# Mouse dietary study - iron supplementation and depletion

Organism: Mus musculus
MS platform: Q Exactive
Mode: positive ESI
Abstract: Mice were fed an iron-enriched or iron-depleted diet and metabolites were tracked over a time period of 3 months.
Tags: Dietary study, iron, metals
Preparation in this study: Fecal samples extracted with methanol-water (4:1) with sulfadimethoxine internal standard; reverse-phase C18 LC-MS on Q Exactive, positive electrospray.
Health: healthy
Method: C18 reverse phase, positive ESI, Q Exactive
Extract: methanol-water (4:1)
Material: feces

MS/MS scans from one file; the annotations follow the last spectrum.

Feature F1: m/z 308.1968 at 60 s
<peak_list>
  <Peak mass="84.0815" intensity="4.4" annotation="C5H10N+"/>
  <Peak mass="86.0968" intensity="1.8" annotation="C5H12N+"/>
  <Peak mass="130.0866" intensity="2.1" annotation="C6H12NO2+"/>
  <Peak mass="137.1074" intensity="11.8" annotation="C8H13N2+"/>
  <Peak mass="220.1808" intensity="2.1" annotation="C13H22N3+ (loss of C3H4O3)"/>
  <Peak mass="221.1650" intensity="3.9" annotation="C13H21N2O+ (loss of C3H5NO2)"/>
  <Peak mass="237.0845" intensity="2.9"/>
  <Peak mass="246.1962" intensity="0.7" annotation="C15H24N3+ (loss of CH2O3)"/>
  <Peak mass="262.1922" intensity="1.6" annotation="C15H24N3O+ (loss of CH2O2)"/>
  <Peak mass="263.1753" intensity="1.3" annotation="C15H23N2O2+ (loss of CH3NO)"/>
  <Peak mass="264.2069" intensity="10.0" annotation="C15H26N3O+ (loss of CO2)"/>
  <Peak mass="266.1862" intensity="7.8" annotation="C14H24N3O2+ (loss of C2H2O)"/>
  <Peak mass="290.1871" intensity="1.7" annotation="C16H24N3O2+ (loss of H2O)"/>
  <Peak mass="308.1970" intensity="100.0" annotation="C16H26N3O3+ (precursor)"/>
</peak_list>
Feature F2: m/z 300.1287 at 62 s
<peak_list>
  <Peak mass="85.0291" intensity="10.1" annotation="C4H5O2+"/>
  <Peak mass="97.0290" intensity="100.0" annotation="C5H5O2+"/>
  <Peak mass="115.0394" intensity="43.4" annotation="C5H7O3+"/>
  <Peak mass="121.0651" intensity="5.6" annotation="C8H9O+"/>
  <Peak mass="132.0657" intensity="5.7"/>
  <Peak mass="133.0496" intensity="6.0" annotation="C5H9O4+"/>
  <Peak mass="150.0764" intensity="7.1" annotation="C5H12NO4+"/>
  <Peak mass="150.0916" intensity="3.5"/>
  <Peak mass="211.0603" intensity="20.3" annotation="C10H11O5+ (loss of H11NO4)"/>
  <Peak mass="229.0709" intensity="22.5" annotation="C10H13O6+ (loss of H9NO3)"/>
  <Peak mass="265.0914" intensity="4.6" annotation="C10H17O8+ (loss of H2O + NH3)"/>
  <Peak mass="282.1364" intensity="4.6"/>
</peak_list>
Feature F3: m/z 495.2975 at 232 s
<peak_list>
  <Peak mass="84.0815" intensity="6.8" annotation="C5H10N+"/>
  <Peak mass="98.0971" intensity="4.1" annotation="C6H12N+"/>
  <Peak mass="100.0761" intensity="7.1" annotation="C5H10NO+"/>
  <Peak mass="112.1126" intensity="10.8" annotation="C7H14N+"/>
  <Peak mass="155.1180" intensity="8.1" annotation="C8H15N2O+"/>
  <Peak mass="225.0916" intensity="5.1" annotation="C15H13O2+"/>
  <Peak mass="271.0966" intensity="2.9" annotation="C16H15O4+"/>
  <Peak mass="307.6873" intensity="3.2"/>
  <Peak mass="350.1751" intensity="4.5" annotation="C22H24NO3+"/>
  <Peak mass="421.2130" intensity="5.3" annotation="C25H29N2O4+ (loss of C3H10N2)"/>
  <Peak mass="452.2553" intensity="6.0" annotation="C26H34N3O4+ (loss of C2H5N)"/>
  <Peak mass="466.2701" intensity="18.7" annotation="C27H36N3O4+ (loss of CH3N)"/>
  <Peak mass="478.2701" intensity="7.0" annotation="C28H36N3O4+ (loss of NH3)"/>
  <Peak mass="495.2968" intensity="100.0" annotation="C28H39N4O4+ (precursor)"/>
</peak_list>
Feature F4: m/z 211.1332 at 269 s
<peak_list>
  <Peak mass="91.0548" intensity="16.3" annotation="C7H7+"/>
  <Peak mass="93.0704" intensity="10.7" annotation="C7H9+"/>
  <Peak mass="105.0702" intensity="11.9" annotation="C8H9+"/>
  <Peak mass="109.0651" intensity="10.0" annotation="C7H9O+"/>
  <Peak mass="119.0859" intensity="6.9" annotation="C9H11+ (loss of C3H8O3)"/>
  <Peak mass="131.0858" intensity="8.8" annotation="C10H11+ (loss of C2H8O3)"/>
  <Peak mass="133.1015" intensity="100.0" annotation="C10H13+ (loss of C2H6O3)"/>
  <Peak mass="137.0606" intensity="7.7" annotation="C8H9O2+ (loss of C4H10O)"/>
  <Peak mass="147.1169" intensity="25.6" annotation="C11H15+ (loss of CH2O2 + H2O)"/>
  <Peak mass="151.1119" intensity="58.5" annotation="C10H15O+ (piece *C1CCC(=O)C1CC=CCC)"/>
  <Peak mass="155.0703" intensity="18.0" annotation="C8H11O3+ (piece *CC1C(=O)CCC1CC(=O)O)"/>
  <Peak mass="175.1119" intensity="14.1" annotation="C12H15O+ (loss of 2 H2O)"/>
  <Peak mass="193.1225" intensity="35.1" annotation="C12H17O2+ (loss of H2O)"/>
  <Peak mass="211.1328" intensity="35.2" annotation="C12H19O3+ (precursor)"/>
</peak_list>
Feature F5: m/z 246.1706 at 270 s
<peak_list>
  <Peak mass="91.0548" intensity="10.7" annotation="C7H7+"/>
  <Peak mass="93.0705" intensity="6.1" annotation="C7H9+"/>
  <Peak mass="105.0703" intensity="8.3" annotation="C8H9+"/>
  <Peak mass="107.0860" intensity="4.2" annotation="C8H11+"/>
  <Peak mass="109.0654" intensity="4.6" annotation="C7H9O+"/>
  <Peak mass="125.0598" intensity="3.7"/>
  <Peak mass="131.0858" intensity="9.0" annotation="C10H11+"/>
  <Peak mass="133.1014" intensity="100.0" annotation="C10H13+"/>
  <Peak mass="147.1170" intensity="18.0" annotation="C11H15+ (loss of CH9NO4)"/>
  <Peak mass="151.1119" intensity="35.4" annotation="C10H15O+ (loss of C2H9NO3)"/>
  <Peak mass="155.0706" intensity="11.6"/>
  <Peak mass="175.1119" intensity="16.9" annotation="C12H15O+ (loss of H9NO3)"/>
  <Peak mass="193.1225" intensity="47.0" annotation="C12H17O2+ (loss of 2 H2O + NH3)"/>
  <Peak mass="211.1330" intensity="31.1" annotation="C12H19O3+ (loss of H2O + NH3)"/>
</peak_list>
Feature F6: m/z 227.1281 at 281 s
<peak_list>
  <Peak mass="84.9602" intensity="28.2"/>
  <Peak mass="85.0655" intensity="100.0" annotation="C5H9O+"/>
  <Peak mass="98.9759" intensity="65.3"/>
  <Peak mass="116.9862" intensity="46.9"/>
  <Peak mass="131.0857" intensity="52.1" annotation="C10H11+ (loss of C2H8O4)"/>
  <Peak mass="134.9968" intensity="24.5"/>
  <Peak mass="140.0020" intensity="21.0"/>
  <Peak mass="145.1011" intensity="32.0" annotation="C11H13+ (loss of CH6O4)"/>
  <Peak mass="149.0961" intensity="70.5" annotation="C10H13O+ (loss of C2H6O3)"/>
  <Peak mass="158.0127" intensity="28.9"/>
  <Peak mass="167.1069" intensity="28.7" annotation="C10H15O2+ (loss of C2H4O2)"/>
  <Peak mass="191.1067" intensity="80.5" annotation="C12H15O2+ (loss of 2 H2O)"/>
  <Peak mass="209.1172" intensity="51.5" annotation="C12H17O3+ (loss of H2O)"/>
  <Peak mass="227.1281" intensity="25.5" annotation="C12H19O4+ (precursor)"/>
</peak_list>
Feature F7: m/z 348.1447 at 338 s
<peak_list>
  <Peak mass="221.0966" intensity="4.0"/>
  <Peak mass="225.0910" intensity="7.5" annotation="C15H13O2+"/>
  <Peak mass="249.0909" intensity="9.4" annotation="C17H13O2+ (loss of CH9NO4)"/>
  <Peak mass="253.0861" intensity="8.1" annotation="C16H13O3+ (loss of C2H9NO3)"/>
  <Peak mass="267.1017" intensity="30.7" annotation="C17H15O3+ (loss of CH7NO3)"/>
  <Peak mass="277.0851" intensity="5.7"/>
  <Peak mass="285.1116" intensity="3.6"/>
  <Peak mass="295.0966" intensity="100.0" annotation="C18H15O4+ (loss of 2 H2O + NH3)"/>
  <Peak mass="313.1075" intensity="11.5" annotation="C18H17O5+ (loss of H2O + NH3)"/>
</peak_list>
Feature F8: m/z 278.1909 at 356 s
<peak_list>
  <Peak mass="76.9012" intensity="2.4"/>
  <Peak mass="76.9166" intensity="2.4"/>
  <Peak mass="84.0814" intensity="4.4" annotation="C5H10N+"/>
  <Peak mass="91.0548" intensity="27.5" annotation="C7H7+ benzyl/tropylium"/>
  <Peak mass="105.0703" intensity="22.2" annotation="C8H9+"/>
  <Peak mass="117.0702" intensity="21.1" annotation="C9H9+"/>
  <Peak mass="129.0701" intensity="2.2" annotation="C10H9+"/>
  <Peak mass="155.0857" intensity="7.2" annotation="C12H11+"/>
  <Peak mass="179.0861" intensity="3.3" annotation="C14H11+ (loss of C6H13N)"/>
  <Peak mass="191.0859" intensity="10.9" annotation="C15H11+ (loss of C5H13N)"/>
  <Peak mass="205.1014" intensity="4.9" annotation="C16H13+ (piece *C=C1c2ccccc2CCc2ccccc21)"/>
  <Peak mass="218.1094" intensity="6.0" annotation="C17H14+•"/>
  <Peak mass="233.1328" intensity="36.0" annotation="C18H17+ (loss of C2H7N)"/>
  <Peak mass="278.1905" intensity="100.0" annotation="C20H24N+ (precursor)"/>
</peak_list>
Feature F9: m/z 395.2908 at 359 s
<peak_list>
  <Peak mass="87.0923" intensity="47.8" annotation="C4H11N2+"/>
  <Peak mass="88.0763" intensity="14.0" annotation="C4H10NO+"/>
  <Peak mass="147.0807" intensity="7.3" annotation="C10H11O+"/>
  <Peak mass="151.0757" intensity="7.0" annotation="C9H11O2+"/>
  <Peak mass="203.1065" intensity="6.8" annotation="C13H15O2+"/>
  <Peak mass="227.1800" intensity="11.5"/>
  <Peak mass="245.1909" intensity="14.2" annotation="C17H25O+"/>
  <Peak mass="255.1762" intensity="6.7"/>
  <Peak mass="273.1855" intensity="9.7"/>
  <Peak mass="330.2430" intensity="36.0" annotation="C21H32NO2+ (loss of CH7NO2)"/>
  <Peak mass="359.2693" intensity="65.3" annotation="C22H35N2O2+ (loss of 2 H2O)"/>
  <Peak mass="360.2546" intensity="11.5" annotation="C22H34NO3+ (loss of H2O + NH3)"/>
  <Peak mass="377.2801" intensity="100.0" annotation="C22H37N2O3+ (loss of H2O)"/>
  <Peak mass="395.2912" intensity="42.0" annotation="C22H39N2O4+ (precursor)"/>
</peak_list>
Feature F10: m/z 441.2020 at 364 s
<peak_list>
  <Peak mass="117.0339" intensity="3.3" annotation="C8H5O+"/>
  <Peak mass="145.0286" intensity="24.4" annotation="C9H5O2+"/>
  <Peak mass="177.0549" intensity="100.0" annotation="C10H9O3+"/>
  <Peak mass="248.1279" intensity="5.2" annotation="C14H18NO3+"/>
  <Peak mass="265.1551" intensity="28.1" annotation="C14H21N2O3+"/>
</peak_list>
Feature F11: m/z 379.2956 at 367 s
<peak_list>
  <Peak mass="81.0706" intensity="9.7" annotation="C6H9+"/>
  <Peak mass="147.0806" intensity="9.7" annotation="C10H11O+"/>
  <Peak mass="151.0754" intensity="5.9" annotation="C9H11O2+"/>
  <Peak mass="163.0755" intensity="7.5" annotation="C10H11O2+"/>
  <Peak mass="175.0755" intensity="8.9" annotation="C11H11O2+"/>
  <Peak mass="175.1118" intensity="4.5" annotation="C12H15O+"/>
  <Peak mass="227.1793" intensity="6.8"/>
  <Peak mass="245.1901" intensity="13.0" annotation="C17H25O+"/>
  <Peak mass="255.1742" intensity="6.2"/>
  <Peak mass="273.1852" intensity="11.1"/>
  <Peak mass="290.2116" intensity="10.7" annotation="C18H28NO2+ (loss of C4H11NO)"/>
  <Peak mass="344.2586" intensity="46.7" annotation="C22H34NO2+ (loss of H2O + NH3)"/>
  <Peak mass="361.2851" intensity="100.0" annotation="C22H37N2O2+ (loss of H2O)"/>
  <Peak mass="379.2957" intensity="42.0" annotation="C22H39N2O3+ (precursor)"/>
</peak_list>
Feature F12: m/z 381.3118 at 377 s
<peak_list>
  <Peak mass="147.0806" intensity="3.1"/>
  <Peak mass="151.0753" intensity="10.4" annotation="C9H11O2+"/>
  <Peak mass="163.0754" intensity="10.0" annotation="C10H11O2+"/>
  <Peak mass="175.1117" intensity="4.1" annotation="C12H15O+"/>
  <Peak mass="229.1952" intensity="3.9"/>
  <Peak mass="247.2052" intensity="5.0" annotation="C17H27O+"/>
  <Peak mass="257.1896" intensity="7.4"/>
  <Peak mass="275.2008" intensity="14.1"/>
  <Peak mass="292.2271" intensity="23.4" annotation="C18H30NO2+ (loss of C4H11NO)"/>
  <Peak mass="307.7319" intensity="3.5"/>
  <Peak mass="345.2908" intensity="4.6" annotation="C22H37N2O+ (loss of 2 H2O)"/>
  <Peak mass="346.2742" intensity="46.9" annotation="C22H36NO2+ (loss of H2O + NH3)"/>
  <Peak mass="363.3007" intensity="100.0" annotation="C22H39N2O2+ (loss of H2O)"/>
  <Peak mass="381.3107" intensity="33.6" annotation="C22H41N2O3+ (precursor)"/>
</peak_list>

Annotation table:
F1 (308.1968): C16H26N3O3+; most likely C16H25N3O3 as [M+H]+. No structure assigned. Class: Carboxylic acids and derivatives.
Possible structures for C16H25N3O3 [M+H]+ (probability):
- CC(=O)NC(CCCCNCCCc1cccnc1)C(=O)O (in silico), p=15%
- CC(=O)NC(CCCCN=c1cc(C)n(C)c(C)c1)C(=O)O (in silico), p=3%
- not listed, p=82%
F2 (300.1287): C10H22NO9+; most likely C10H18O9 as [M+NH4]+. No structure assigned. Class: Organooxygen compounds. (p = 0.98).
Possible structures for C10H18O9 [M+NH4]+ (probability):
- Arabinopyranobiose, OC1COC(OC2C(O)COC(O)C2O)C(O)C1O, p=6%
- 2-O-b-Xylopyranosyl-arabinose, OC1COC(OC2C(O)OCC(O)C2O)C(O)C1O, p=5%
- not listed, p=89%
F3 (495.2975): C28H39N4O4+; most likely C28H38N4O4 as [M+H]+. No structure assigned. Class: Macrolactams.
Possible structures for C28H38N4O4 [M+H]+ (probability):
- O=C1CC2NCCCNCCCCN(CCCN1)C(=O)CCc1ccc(O)c(c1)Oc1ccc2cc1 (in silico), p=18%
- not listed, p=82%
F4 (211.1332): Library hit: Jasmonic acid; C12H18O3; [M+H]+; CCC=CCC1C(=O)CCC1CC(=O)O. Belongs to Lipids and lipid-like molecules / Fatty Acyls. Possibly an in-source product of F5.
F5 (246.1706): C12H24NO4+; most likely C12H20O4 as [M+NH4]+. No structure assigned. (p = 0.99).
Possible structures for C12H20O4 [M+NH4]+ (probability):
- 11-hydroxy-9,10-dihydrojasmonic acid, CC(O)CCCC1C(=O)CCC1CC(=O)O, p=19%
- 12-hydroxy-9,10-dihydrojasmonic acid, O=C(O)CC1CCC(=O)C1CCCCCO, p=3%
- not listed, p=78%
F6 (227.1281): C12H19O4+; most likely C12H18O4 as [M+H]+. No structure assigned. (p = 0.77).
Possible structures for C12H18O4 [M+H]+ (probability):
- 12-hydroxyjasmonic acid, O=C(O)CC1CCC(=O)C1CC=CCCO, p=49%
- 4'-hydroxyjasmonic acid, CC(O)C=CCC1C(=O)CCC1CC(=O)O, p=4%
- 8-hydroxyjasmonic acid, CCC=CC(O)C1C(=O)CCC1CC(=O)O, p=4%
- not listed, p=43%
F7 (348.1447): Ion formula C18H22NO6+; adduct and structure open.
F8 (278.1909): C20H23N, seen as [M+H]+. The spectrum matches Amitriptyline, CN(C)CCC=C1c2ccccc2CCc2ccccc21 (MSI level 2). Belongs to Benzenoids / Dibenzocycloheptenes.
F9 (395.2908): C22H39N2O4+; most likely C22H38N2O4 as [M+H]+. No structure assigned. (p = 0.78)
F10 (441.2020): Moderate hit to Diferuloyl putrescine, COc1cc(C=CC(=O)NCCCCNC(=O)C=Cc2ccc(O)c(OC)c2)ccc1O; C24H28N2O6 as [M+H]+. The formula is firmer than the structure. Class: Benzenoids > Phenols.
F11 (379.2956): Ion formula C22H39N2O3+; adduct and structure open.
F12 (381.3118): Ion formula C22H41N2O3+; adduct and structure open. (p = 0.98)
